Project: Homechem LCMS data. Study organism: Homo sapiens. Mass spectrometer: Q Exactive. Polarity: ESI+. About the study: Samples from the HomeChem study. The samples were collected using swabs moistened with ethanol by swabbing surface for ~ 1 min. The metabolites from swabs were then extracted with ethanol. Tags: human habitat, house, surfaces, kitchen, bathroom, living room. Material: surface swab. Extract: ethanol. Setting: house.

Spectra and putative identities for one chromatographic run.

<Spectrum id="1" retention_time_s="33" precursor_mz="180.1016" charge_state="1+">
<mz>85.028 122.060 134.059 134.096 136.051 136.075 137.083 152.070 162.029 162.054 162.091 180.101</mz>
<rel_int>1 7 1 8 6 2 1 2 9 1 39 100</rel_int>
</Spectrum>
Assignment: Likely formula C10H13NO2 ([M+H]+, ion C10H14NO2+). (p = 0.71).
Assigned peaks: m/z 180.101 C10H14NO2+ (precursor) | m/z 162.091 C10H12NO+ (loss of H2O) | m/z 152.070 C8H10NO2+ (loss of C2H4) | m/z 136.075 C8H10NO+ (loss of C2H4O) | m/z 134.096 C9H12N+ (loss of CH2O2) | m/z 122.060 C7H8NO+ (loss of C3H6O)

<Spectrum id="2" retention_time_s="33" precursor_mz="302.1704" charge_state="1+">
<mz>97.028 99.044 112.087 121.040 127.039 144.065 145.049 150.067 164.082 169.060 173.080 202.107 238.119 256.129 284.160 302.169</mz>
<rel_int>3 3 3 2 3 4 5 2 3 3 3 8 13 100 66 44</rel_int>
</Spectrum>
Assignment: Formula C13H23N3O5 ([M+H]+), rings plus double bonds: 4. No structure assigned.
Assigned peaks: m/z 302.169 C13H24N3O5+ (precursor) | m/z 284.160 C13H22N3O4+ (loss of H2O) | m/z 256.129 C11H18N3O4+ (loss of C2H6O) | m/z 238.119 C11H16N3O3+ (loss of C2H8O2) | m/z 202.107 C9H16NO4+ (loss of C4H8N2O) | m/z 145.049 C6H9O4+ (loss of C7H15N3O) | m/z 144.065 C6H10NO3+ (loss of C7H14N2O2)

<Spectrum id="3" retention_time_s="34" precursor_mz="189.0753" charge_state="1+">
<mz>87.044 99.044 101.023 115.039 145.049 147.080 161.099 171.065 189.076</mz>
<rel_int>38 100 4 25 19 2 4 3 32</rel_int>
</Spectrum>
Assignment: Ion formula C8H13O5+; adduct and structure open. (p = 1.00).
Assigned peaks: m/z 189.076 C8H13O5+ (precursor) | m/z 145.049 C6H9O4+ (loss of C2H4O) | m/z 115.039 C5H7O3+ (loss of C3H6O2) | m/z 101.023 C4H5O3+ (loss of C4H8O2) | m/z 99.044 C5H7O2+ (loss of C3H6O3) | m/z 87.044 C4H7O2+ (loss of C4H6O3)

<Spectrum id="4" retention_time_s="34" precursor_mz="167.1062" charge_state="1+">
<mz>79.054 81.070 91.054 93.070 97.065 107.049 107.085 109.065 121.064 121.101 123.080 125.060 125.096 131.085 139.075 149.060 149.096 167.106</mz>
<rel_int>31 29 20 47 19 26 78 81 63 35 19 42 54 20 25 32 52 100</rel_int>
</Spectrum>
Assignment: Ion formula C10H15O2+; adduct and structure open. (p = 1.00).
Assigned peaks: m/z 167.106 C10H15O2+ (precursor) | m/z 149.096 C10H13O+ (loss of H2O) | m/z 139.075 C8H11O2+ (loss of C2H4) | m/z 131.085 C10H11+ (loss of 2 H2O) | m/z 125.060 C7H9O2+ (loss of C3H6) | m/z 121.064 C8H9O+ (loss of C2H6O) | m/z 109.065 C7H9O+ (loss of C3H6O) | m/z 107.085 C8H11+ (loss of C2H4O2) | m/z 107.049 C7H7O+ (loss of C3H8O) | m/z 97.065 C6H9O+ (loss of C4H6O) | m/z 93.070 C7H9+ (loss of C3H6O2) | m/z 91.054 C7H7+ (loss of C3H8O2) | m/z 81.070 C6H9+ (loss of C4H6O2) | m/z 79.054 C6H7+ (loss of C4H8O2)

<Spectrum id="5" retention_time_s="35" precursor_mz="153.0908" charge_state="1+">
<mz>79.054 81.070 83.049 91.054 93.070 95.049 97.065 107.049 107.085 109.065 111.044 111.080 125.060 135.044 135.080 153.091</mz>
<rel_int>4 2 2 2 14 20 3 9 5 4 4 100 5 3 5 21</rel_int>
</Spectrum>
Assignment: Ion formula C9H13O2+; adduct and structure open. (p = 1.00).
Assigned peaks: m/z 153.091 C9H13O2+ (precursor) | m/z 125.060 C7H9O2+ (loss of C2H4) | m/z 111.080 C7H11O+ (loss of C2H2O) | m/z 111.044 C6H7O2+ (loss of C3H6) | m/z 109.065 C7H9O+ (loss of C2H4O) | m/z 107.085 C8H11+ (loss of CH2O2) | m/z 107.049 C7H7O+ (loss of C2H6O) | m/z 95.049 C6H7O+ (loss of C3H6O) | m/z 93.070 C7H9+ (loss of C2H4O2) | m/z 79.054 C6H7+ (loss of C3H6O2)

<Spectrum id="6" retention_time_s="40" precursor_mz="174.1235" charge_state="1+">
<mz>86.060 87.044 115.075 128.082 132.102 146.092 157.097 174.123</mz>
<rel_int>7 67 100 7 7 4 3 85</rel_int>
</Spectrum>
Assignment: Likely formula C7H15N3O2 ([M+H]+, ion C7H16N3O2+). Class: Carboxylic acids and derivatives. (p = 0.99).
Chance of each structure for C7H15N3O2 [M+H]+: ethyl 4-(diaminomethylideneamino)butanoate, CCOC(=O)CCCNC(=N)N (in silico), p=17% | none of these, p=83%
Assigned peaks: m/z 174.123 C7H16N3O2+ (precursor) | m/z 132.102 C6H14NO2+ (loss of CH2N2) | m/z 128.082 C5H10N3O+ (loss of C2H6O) | m/z 115.075 C6H11O2+ (loss of CH5N3) | m/z 87.044 C4H7O2+ (loss of C3H9N3) | m/z 86.060 C4H8NO+ (loss of C3H8N2O)

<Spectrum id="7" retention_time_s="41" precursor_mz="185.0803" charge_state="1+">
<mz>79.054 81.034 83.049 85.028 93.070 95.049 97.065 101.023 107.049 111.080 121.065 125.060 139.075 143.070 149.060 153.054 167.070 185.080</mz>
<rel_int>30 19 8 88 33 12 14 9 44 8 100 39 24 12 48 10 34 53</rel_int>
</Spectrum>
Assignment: Ion formula C9H13O4+; adduct and structure open. (p = 1.00).
Assigned peaks: m/z 185.080 C9H13O4+ (precursor) | m/z 167.070 C9H11O3+ (loss of H2O) | m/z 153.054 C8H9O3+ (loss of CH4O) | m/z 149.060 C9H9O2+ (loss of 2 H2O) | m/z 143.070 C7H11O3+ (loss of C2H2O) | m/z 139.075 C8H11O2+ (loss of CH2O2) | m/z 125.060 C7H9O2+ (loss of C2H4O2) | m/z 121.065 C8H9O+ (loss of CH2O2 + H2O) | m/z 111.080 C7H11O+ (loss of C2H2O3) | m/z 107.049 C7H7O+ (loss of C2H6O3) | m/z 101.023 C4H5O3+ (loss of C5H8O) | m/z 97.065 C6H9O+ (loss of C3H4O3) | m/z 95.049 C6H7O+ (loss of C3H6O3) | m/z 93.070 C7H9+ (loss of C2H4O4) | m/z 85.028 C4H5O2+ (loss of C5H8O2) | m/z 83.049 C5H7O+ (loss of C4H6O3) | m/z 81.034 C5H5O+ (loss of C4H8O3) | m/z 79.054 C6H7+ (loss of C3H6O4)

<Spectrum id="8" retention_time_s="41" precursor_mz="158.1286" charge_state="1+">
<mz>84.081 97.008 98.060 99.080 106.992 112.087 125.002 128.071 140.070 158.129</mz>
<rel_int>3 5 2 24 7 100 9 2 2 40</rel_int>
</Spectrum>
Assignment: Ion formula C7H16N3O+; adduct and structure open. (p = 0.98).
Assigned peaks: m/z 158.129 C7H16N3O+ (precursor) | m/z 112.087 C5H10N3+ (loss of C2H6O) | m/z 99.080 C6H11O+ (loss of CH5N3)

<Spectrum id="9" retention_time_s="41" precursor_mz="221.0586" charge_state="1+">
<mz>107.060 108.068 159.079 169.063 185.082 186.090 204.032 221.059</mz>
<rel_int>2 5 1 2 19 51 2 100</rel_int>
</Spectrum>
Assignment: Ion formula C10H10ClN4+; adduct and structure open. (p = 1.00).
Assigned peaks: m/z 221.059 C10H10ClN4+ (precursor) | m/z 186.090 C10H10N4+• | m/z 185.082 C10H9N4+ (loss of HCl) | m/z 107.060 C6H7N2+ (loss of C4H3ClN2)

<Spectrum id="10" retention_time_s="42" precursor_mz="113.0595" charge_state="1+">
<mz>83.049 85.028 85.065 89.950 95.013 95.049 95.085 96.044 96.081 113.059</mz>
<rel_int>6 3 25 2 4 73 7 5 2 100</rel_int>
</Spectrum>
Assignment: Ion formula C6H9O2+; adduct and structure open. (p = 1.00).
Assigned peaks: m/z 113.059 C6H9O2+ (precursor) | m/z 95.049 C6H7O+ (loss of H2O) | m/z 85.065 C5H9O+ (loss of CO) | m/z 85.028 C4H5O2+ (loss of C2H4) | m/z 83.049 C5H7O+ (loss of CH2O)

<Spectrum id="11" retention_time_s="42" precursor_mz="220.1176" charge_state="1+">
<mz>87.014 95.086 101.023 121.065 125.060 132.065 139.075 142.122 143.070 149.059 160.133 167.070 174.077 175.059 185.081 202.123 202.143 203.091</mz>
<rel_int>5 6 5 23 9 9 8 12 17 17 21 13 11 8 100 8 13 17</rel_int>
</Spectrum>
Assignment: Ion formula C9H18NO5+; adduct and structure open. (p = 1.00).
Assigned peaks: m/z 203.091 C9H15O5+ (loss of NH3) | m/z 185.081 C9H13O4+ (loss of H2O + NH3) | m/z 167.070 C9H11O3+ (loss of 2 H2O + NH3) | m/z 149.059 C9H9O2+ (loss of H9NO3) | m/z 143.070 C7H11O3+ (loss of C2H7NO2) | m/z 139.075 C8H11O2+ (loss of CH7NO3) | m/z 125.060 C7H9O2+ (loss of C2H9NO3) | m/z 121.065 C8H9O+ (loss of CH9NO4) | m/z 101.023 C4H5O3+ (loss of C5H13NO2) | m/z 95.086 C7H11+ (loss of C2H7NO5)

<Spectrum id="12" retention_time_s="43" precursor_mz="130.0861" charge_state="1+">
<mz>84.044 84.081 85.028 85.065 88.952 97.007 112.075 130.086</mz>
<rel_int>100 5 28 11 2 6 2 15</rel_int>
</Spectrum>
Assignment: Ion formula C6H12NO2+; adduct and structure open. (p = 1.00).
Assigned peaks: m/z 130.086 C6H12NO2+ (precursor) | m/z 85.065 C5H9O+ (loss of CH3NO) | m/z 85.028 C4H5O2+ (loss of C2H7N) | m/z 84.081 C5H10N+ (loss of CH2O2) | m/z 84.044 C4H6NO+ (loss of C2H6O)

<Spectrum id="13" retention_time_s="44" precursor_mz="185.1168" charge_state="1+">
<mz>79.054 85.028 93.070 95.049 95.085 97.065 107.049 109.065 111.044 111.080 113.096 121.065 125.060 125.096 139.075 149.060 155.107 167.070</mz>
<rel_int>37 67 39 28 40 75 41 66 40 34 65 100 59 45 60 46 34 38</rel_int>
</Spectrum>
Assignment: Likely formula C10H16O3 ([M+H]+, ion C10H17O3+). (p = 0.79).
Assigned peaks: m/z 155.107 C9H15O2+ (loss of CH2O) | m/z 139.075 C8H11O2+ (loss of C2H6O) | m/z 125.060 C7H9O2+ (loss of C3H8O) | m/z 121.065 C8H9O+ (loss of C2H8O2) | m/z 113.096 C7H13O+ (loss of C3H4O2) | m/z 111.080 C7H11O+ (loss of C3H6O2) | m/z 111.044 C6H7O2+ (loss of C4H10O) | m/z 109.065 C7H9O+ (loss of C3H8O2) | m/z 107.049 C7H7O+ (loss of C3H10O2) | m/z 97.065 C6H9O+ (loss of C4H8O2) | m/z 95.085 C7H11+ (loss of C3H6O3) | m/z 95.049 C6H7O+ (loss of C4H10O2) | m/z 93.070 C7H9+ (loss of C3H8O3) | m/z 85.028 C4H5O2+ (loss of C6H12O) | m/z 79.054 C6H7+ (loss of C4H10O3)

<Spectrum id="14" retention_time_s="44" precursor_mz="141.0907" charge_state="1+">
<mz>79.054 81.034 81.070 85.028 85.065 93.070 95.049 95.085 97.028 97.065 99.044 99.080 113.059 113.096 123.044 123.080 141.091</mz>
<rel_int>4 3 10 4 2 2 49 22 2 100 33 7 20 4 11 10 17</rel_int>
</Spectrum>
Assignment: Ion formula C8H13O2+; adduct and structure open. (p = 1.00).
Assigned peaks: m/z 141.091 C8H13O2+ (precursor) | m/z 113.096 C7H13O+ (loss of CO) | m/z 113.059 C6H9O2+ (loss of C2H4) | m/z 99.080 C6H11O+ (loss of C2H2O) | m/z 99.044 C5H7O2+ (loss of C3H6) | m/z 97.065 C6H9O+ (loss of C2H4O) | m/z 95.085 C7H11+ (loss of CH2O2) | m/z 95.049 C6H7O+ (loss of C2H6O) | m/z 85.028 C4H5O2+ (loss of C4H8) | m/z 81.070 C6H9+ (loss of C2H4O2) | m/z 79.054 C6H7+ (loss of C2H6O2)

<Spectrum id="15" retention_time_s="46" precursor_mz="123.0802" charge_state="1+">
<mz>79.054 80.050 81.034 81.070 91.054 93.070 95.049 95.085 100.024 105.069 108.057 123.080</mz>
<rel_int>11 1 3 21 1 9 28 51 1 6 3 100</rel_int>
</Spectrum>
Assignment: Ion formula C8H11O+; adduct and structure open. (p = 1.00).
Assigned peaks: m/z 105.069 C8H9+ (loss of H2O) | m/z 95.085 C7H11+ (loss of CO) | m/z 95.049 C6H7O+ (loss of C2H4) | m/z 93.070 C7H9+ (loss of CH2O) | m/z 81.070 C6H9+ (loss of C2H2O) | m/z 81.034 C5H5O+ (loss of C3H6) | m/z 79.054 C6H7+ (loss of C2H4O)

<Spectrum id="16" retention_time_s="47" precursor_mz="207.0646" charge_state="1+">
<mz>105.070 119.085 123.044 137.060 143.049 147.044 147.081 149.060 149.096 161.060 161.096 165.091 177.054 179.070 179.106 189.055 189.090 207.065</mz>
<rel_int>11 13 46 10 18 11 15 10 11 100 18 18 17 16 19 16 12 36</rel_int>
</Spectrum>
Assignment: Ion formula C11H11O4+; adduct and structure open. (p = 1.00).
Assigned peaks: m/z 207.065 C11H11O4+ (precursor) | m/z 189.055 C11H9O3+ (loss of H2O) | m/z 179.070 C10H11O3+ (loss of CO) | m/z 177.054 C10H9O3+ (loss of CH2O) | m/z 161.060 C10H9O2+ (loss of CH2O2) | m/z 149.060 C9H9O2+ (loss of C2H2O2) | m/z 147.044 C9H7O2+ (loss of C2H4O2) | m/z 143.049 C10H7O+ (loss of CH2O2 + H2O) | m/z 137.060 C8H9O2+ (loss of C3H2O2) | m/z 123.044 C7H7O2+ (loss of C4H4O2) | m/z 119.085 C9H11+ (loss of C2O4) | m/z 105.070 C8H9+ (loss of C3H2O4)

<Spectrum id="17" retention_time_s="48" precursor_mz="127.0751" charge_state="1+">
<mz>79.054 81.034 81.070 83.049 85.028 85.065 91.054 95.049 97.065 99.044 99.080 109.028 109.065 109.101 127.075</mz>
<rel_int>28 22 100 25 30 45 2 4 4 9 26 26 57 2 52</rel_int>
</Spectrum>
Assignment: Ion formula C7H11O2+; adduct and structure open. (p = 1.00).
Assigned peaks: m/z 127.075 C7H11O2+ (precursor) | m/z 109.065 C7H9O+ (loss of H2O) | m/z 99.080 C6H11O+ (loss of CO) | m/z 99.044 C5H7O2+ (loss of C2H4) | m/z 85.065 C5H9O+ (loss of C2H2O) | m/z 85.028 C4H5O2+ (loss of C3H6) | m/z 83.049 C5H7O+ (loss of C2H4O) | m/z 81.070 C6H9+ (loss of CH2O2) | m/z 81.034 C5H5O+ (loss of C2H6O) | m/z 79.054 C6H7+ (loss of CH4O2)

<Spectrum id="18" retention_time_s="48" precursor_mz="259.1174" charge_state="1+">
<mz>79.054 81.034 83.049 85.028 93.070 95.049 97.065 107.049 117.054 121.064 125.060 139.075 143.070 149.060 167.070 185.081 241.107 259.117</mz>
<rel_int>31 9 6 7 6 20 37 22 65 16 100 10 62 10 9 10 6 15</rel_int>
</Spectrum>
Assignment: Likely formula C12H18O6 ([M+H]+, ion C12H19O6+). (p = 0.84).
Assigned peaks: m/z 259.117 C12H19O6+ (precursor) | m/z 241.107 C12H17O5+ (loss of H2O) | m/z 185.081 C9H13O4+ (loss of C3H6O2) | m/z 167.070 C9H11O3+ (loss of C3H8O3) | m/z 149.060 C9H9O2+ (loss of C3H10O4) | m/z 143.070 C7H11O3+ (loss of C5H8O3) | m/z 139.075 C8H11O2+ (loss of C4H8O4) | m/z 125.060 C7H9O2+ (loss of C5H10O4) | m/z 121.064 C8H9O+ (loss of C4H10O5) | m/z 117.054 C5H9O3+ (loss of C7H10O3) | m/z 107.049 C7H7O+ (loss of C5H12O5) | m/z 97.065 C6H9O+ (loss of C6H10O5) | m/z 95.049 C6H7O+ (loss of C6H12O5) | m/z 93.070 C7H9+ (loss of C5H10O6) | m/z 85.028 C4H5O2+ (loss of C8H14O4) | m/z 83.049 C5H7O+ (loss of C7H12O5) | m/z 81.034 C5H5O+ (loss of C7H14O5) | m/z 79.054 C6H7+ (loss of C6H12O6)

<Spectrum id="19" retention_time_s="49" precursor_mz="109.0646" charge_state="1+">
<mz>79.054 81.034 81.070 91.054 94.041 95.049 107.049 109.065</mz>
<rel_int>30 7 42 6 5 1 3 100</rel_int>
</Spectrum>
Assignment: Ion formula C7H9O+; adduct and structure open. (p = 1.00).
Assigned peaks: m/z 109.065 C7H9O+ (precursor) | m/z 94.041 C6H6O+• | m/z 91.054 C7H7+ (loss of H2O) | m/z 81.070 C6H9+ (loss of CO) | m/z 81.034 C5H5O+ (loss of C2H4) | m/z 79.054 C6H7+ (loss of CH2O)

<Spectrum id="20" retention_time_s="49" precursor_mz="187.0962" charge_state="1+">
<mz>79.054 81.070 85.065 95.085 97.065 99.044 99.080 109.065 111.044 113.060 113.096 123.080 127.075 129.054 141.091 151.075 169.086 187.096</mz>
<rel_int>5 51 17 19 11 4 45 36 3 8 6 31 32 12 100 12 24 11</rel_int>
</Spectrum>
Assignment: Likely formula C9H14O4 ([M+H]+, ion C9H15O4+). (p = 0.96).
Assigned peaks: m/z 187.096 C9H15O4+ (precursor) | m/z 169.086 C9H13O3+ (loss of H2O) | m/z 151.075 C9H11O2+ (loss of 2 H2O) | m/z 141.091 C8H13O2+ (loss of CH2O2) | m/z 129.054 C6H9O3+ (loss of C3H6O) | m/z 127.075 C7H11O2+ (loss of C2H4O2) | m/z 113.096 C7H13O+ (loss of C2H2O3) | m/z 113.060 C6H9O2+ (loss of C3H6O2) | m/z 109.065 C7H9O+ (loss of C2H6O3) | m/z 99.080 C6H11O+ (loss of C3H4O3) | m/z 97.065 C6H9O+ (loss of C3H6O3) | m/z 95.085 C7H11+ (loss of C2H4O4) | m/z 85.065 C5H9O+ (loss of C4H6O3) | m/z 81.070 C6H9+ (loss of C3H6O4) | m/z 79.054 C6H7+ (loss of C3H8O4)

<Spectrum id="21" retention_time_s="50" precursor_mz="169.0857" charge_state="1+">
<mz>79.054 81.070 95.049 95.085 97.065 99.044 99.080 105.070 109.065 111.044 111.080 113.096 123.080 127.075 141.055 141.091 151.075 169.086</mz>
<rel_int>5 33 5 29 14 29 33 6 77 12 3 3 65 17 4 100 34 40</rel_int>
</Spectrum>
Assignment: Ion formula C9H13O3+; adduct and structure open. (p = 1.00).
Assigned peaks: m/z 169.086 C9H13O3+ (precursor) | m/z 151.075 C9H11O2+ (loss of H2O) | m/z 141.091 C8H13O2+ (loss of CO) | m/z 141.055 C7H9O3+ (loss of C2H4) | m/z 127.075 C7H11O2+ (loss of C2H2O) | m/z 111.044 C6H7O2+ (loss of C3H6O) | m/z 109.065 C7H9O+ (loss of C2H4O2) | m/z 105.070 C8H9+ (loss of CH2O2 + H2O) | m/z 99.080 C6H11O+ (loss of C3H2O2) | m/z 99.044 C5H7O2+ (loss of C4H6O) | m/z 97.065 C6H9O+ (loss of C3H4O2) | m/z 95.085 C7H11+ (loss of C2H2O3) | m/z 95.049 C6H7O+ (loss of C3H6O2) | m/z 81.070 C6H9+ (loss of C3H4O3) | m/z 79.054 C6H7+ (loss of C3H6O3)

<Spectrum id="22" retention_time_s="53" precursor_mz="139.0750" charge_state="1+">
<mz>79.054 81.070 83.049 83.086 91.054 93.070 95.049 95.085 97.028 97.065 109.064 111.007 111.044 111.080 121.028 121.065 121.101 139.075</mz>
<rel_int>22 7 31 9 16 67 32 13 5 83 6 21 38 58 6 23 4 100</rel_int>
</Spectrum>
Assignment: Ion formula C8H11O2+; adduct and structure open. (p = 0.99).
Assigned peaks: m/z 139.075 C8H11O2+ (precursor) | m/z 121.065 C8H9O+ (loss of H2O) | m/z 111.080 C7H11O+ (loss of CO) | m/z 111.044 C6H7O2+ (loss of C2H4) | m/z 109.064 C7H9O+ (loss of CH2O) | m/z 97.065 C6H9O+ (loss of C2H2O) | m/z 97.028 C5H5O2+ (loss of C3H6) | m/z 95.085 C7H11+ (loss of CO2) | m/z 95.049 C6H7O+ (loss of C2H4O) | m/z 93.070 C7H9+ (loss of CH2O2) | m/z 91.054 C7H7+ (loss of CH4O2) | m/z 83.086 C6H11+ (loss of C2O2) | m/z 83.049 C5H7O+ (loss of C3H4O) | m/z 81.070 C6H9+ (loss of C2H2O2) | m/z 79.054 C6H7+ (loss of C2H4O2)

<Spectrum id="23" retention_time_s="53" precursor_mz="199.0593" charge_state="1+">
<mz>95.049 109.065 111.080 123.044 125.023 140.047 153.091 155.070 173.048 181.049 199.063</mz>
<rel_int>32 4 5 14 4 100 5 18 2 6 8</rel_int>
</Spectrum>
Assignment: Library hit: Syringic acid; C9H10O5; [M+H]+; Oc1c(OC)cc(C(=O)O)cc1OC. Belongs to Benzenoids / Benzene and substituted derivatives.
Assigned peaks: m/z 181.049 C9H9O4+ (loss of H2O) | m/z 155.070 C8H11O3+ (loss of CO2) | m/z 140.047 C7H8O3+• | m/z 125.023 C6H5O3+ (loss of C3H6O2) | m/z 123.044 C7H7O2+ (loss of C2H4O3) | m/z 95.049 C6H7O+ (loss of C3H4O4)

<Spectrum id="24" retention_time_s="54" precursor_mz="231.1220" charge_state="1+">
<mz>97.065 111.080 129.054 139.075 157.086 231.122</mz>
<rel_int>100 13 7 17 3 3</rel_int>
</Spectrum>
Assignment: Ion formula probably C11H19O5+. This ion alone may not settle the call. (p = 0.83).
Assigned peaks: m/z 231.122 C11H19O5+ (precursor) | m/z 139.075 C8H11O2+ (loss of C3H8O3) | m/z 129.054 C6H9O3+ (loss of C5H10O2) | m/z 111.080 C7H11O+ (loss of C4H8O4) | m/z 97.065 C6H9O+ (loss of C5H10O4)

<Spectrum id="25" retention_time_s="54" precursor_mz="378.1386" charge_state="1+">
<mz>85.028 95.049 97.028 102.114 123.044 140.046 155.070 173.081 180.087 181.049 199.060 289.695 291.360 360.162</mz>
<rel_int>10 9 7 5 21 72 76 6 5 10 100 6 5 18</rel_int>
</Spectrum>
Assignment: [M+NH4]+ of C15H20O10: Glucosyringic acid, COc1cc(C(=O)O)cc(OC)c1OC1OC(CO)C(O)C(O)C1O, or an isomer much like it. Class: Tannins. (p = 0.93).
Chance of each structure for C15H20O10 [M+NH4]+: Glucosyringic acid, COc1cc(C(=O)O)cc(OC)c1OC1OC(CO)C(O)C(O)C1O, p=40% | Benzoic acid + 1O, 2MeO, O-Hex, COc1cc(C(=O)OC2OC(CO)C(O)C(O)C2O)cc(OC)c1O, p=12% | none of these, p=48%
Assigned peaks: m/z 199.060 C9H11O5+ (loss of C6H13NO5) | m/z 181.049 C9H9O4+ (loss of C6H15NO6) | m/z 180.087 C6H14NO5+ (loss of C9H10O5) | m/z 173.081 C8H13O4+ | m/z 155.070 C8H11O3+ | m/z 140.046 C7H8O3+• | m/z 123.044 C7H7O2+ | m/z 97.028 C5H5O2+ | m/z 95.049 C6H7O+ | m/z 85.028 C4H5O2+

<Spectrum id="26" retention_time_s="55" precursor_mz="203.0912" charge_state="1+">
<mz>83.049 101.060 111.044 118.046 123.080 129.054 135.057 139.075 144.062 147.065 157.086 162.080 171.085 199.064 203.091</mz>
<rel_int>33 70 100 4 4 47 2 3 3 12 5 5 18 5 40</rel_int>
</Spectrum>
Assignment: Likely formula C9H14O5 ([M+H]+, ion C9H15O5+). (p = 0.71).
Chance of each structure: 6-(2,3-dihydroxypropoxy)-6-oxohexanoic acid, O=C(O)CCCCC(=O)OCC(O)CO as [M+H-H2O]+, p=9% | 6-(oxiran-2-ylmethoxy)-6-oxohexanoic acid, O=C(O)CCCCC(=O)OCC1CO1 as [M+H]+, p=3% | O=C1CCCCC(=O)OCC(O)CO1 as [M+H]+ (in silico), p=3% | none of these, p=85%
Assigned peaks: m/z 203.091 C9H15O5+ (precursor) | m/z 157.086 C8H13O3+ (loss of CH2O2) | m/z 147.065 C6H11O4+ (loss of C3H4O) | m/z 129.054 C6H9O3+ (loss of C3H6O2) | m/z 111.044 C6H7O2+ (loss of C3H8O3) | m/z 101.060 C5H9O2+ (loss of C4H6O3) | m/z 83.049 C5H7O+ (loss of C4H8O4)

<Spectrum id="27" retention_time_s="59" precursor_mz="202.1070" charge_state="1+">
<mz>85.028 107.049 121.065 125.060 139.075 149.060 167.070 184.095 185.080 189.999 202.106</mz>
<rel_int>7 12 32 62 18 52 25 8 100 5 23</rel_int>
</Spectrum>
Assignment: Ion formula C9H16NO4+; adduct and structure open. (p = 1.00).
Assigned peaks: m/z 202.106 C9H16NO4+ (precursor) | m/z 185.080 C9H13O4+ (loss of NH3) | m/z 167.070 C9H11O3+ (loss of H2O + NH3) | m/z 149.060 C9H9O2+ (loss of 2 H2O + NH3) | m/z 139.075 C8H11O2+ (loss of CH5NO2) | m/z 125.060 C7H9O2+ (loss of C2H7NO2) | m/z 121.065 C8H9O+ (loss of CH7NO3) | m/z 107.049 C7H7O+ (loss of C2H9NO3) | m/z 85.028 C4H5O2+ (loss of C5H11NO2)

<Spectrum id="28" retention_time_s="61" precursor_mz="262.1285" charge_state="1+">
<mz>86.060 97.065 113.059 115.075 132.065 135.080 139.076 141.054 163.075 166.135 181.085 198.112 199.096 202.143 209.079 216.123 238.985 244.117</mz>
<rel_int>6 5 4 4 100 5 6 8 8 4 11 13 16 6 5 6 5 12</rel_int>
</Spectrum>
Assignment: Likely formula C11H19NO6 ([M+H]+, ion C11H20NO6+). Class: Carboxylic acids and derivatives. (p = 0.79).
Assigned peaks: m/z 244.117 C11H18NO5+ (loss of H2O) | m/z 216.123 C10H18NO4+ (loss of CH2O2) | m/z 199.096 C10H15O4+ (loss of CH5NO2) | m/z 198.112 C10H16NO3+ (loss of CH2O2 + H2O) | m/z 181.085 C10H13O3+ (loss of CH7NO3) | m/z 163.075 C10H11O2+ (loss of CH9NO4) | m/z 141.054 C7H9O3+ (loss of C4H11NO3) | m/z 139.076 C8H11O2+ (loss of C3H9NO4) | m/z 132.065 C5H10NO3+ (loss of C6H10O3) | m/z 115.075 C6H11O2+ (loss of C5H9NO4) | m/z 113.059 C6H9O2+ (loss of C5H11NO4) | m/z 97.065 C6H9O+ (loss of C5H11NO5) | m/z 86.060 C4H8NO+ (loss of C7H12O5)

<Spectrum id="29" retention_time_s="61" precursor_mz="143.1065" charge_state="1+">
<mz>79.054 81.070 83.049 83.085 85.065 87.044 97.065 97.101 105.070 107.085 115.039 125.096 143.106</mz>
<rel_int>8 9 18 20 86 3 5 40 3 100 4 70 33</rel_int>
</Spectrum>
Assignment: Likely formula C8H14O2 ([M+H]+, ion C8H15O2+). (p = 0.80).
Assigned peaks: m/z 143.106 C8H15O2+ (precursor) | m/z 107.085 C8H11+ (loss of 2 H2O) | m/z 97.101 C7H13+ (loss of CH2O2) | m/z 97.065 C6H9O+ (loss of C2H6O) | m/z 85.065 C5H9O+ (loss of C3H6O) | m/z 83.085 C6H11+ (loss of C2H4O2) | m/z 83.049 C5H7O+ (loss of C3H8O) | m/z 81.070 C6H9+ (loss of C2H6O2) | m/z 79.054 C6H7+ (loss of C2H8O2)
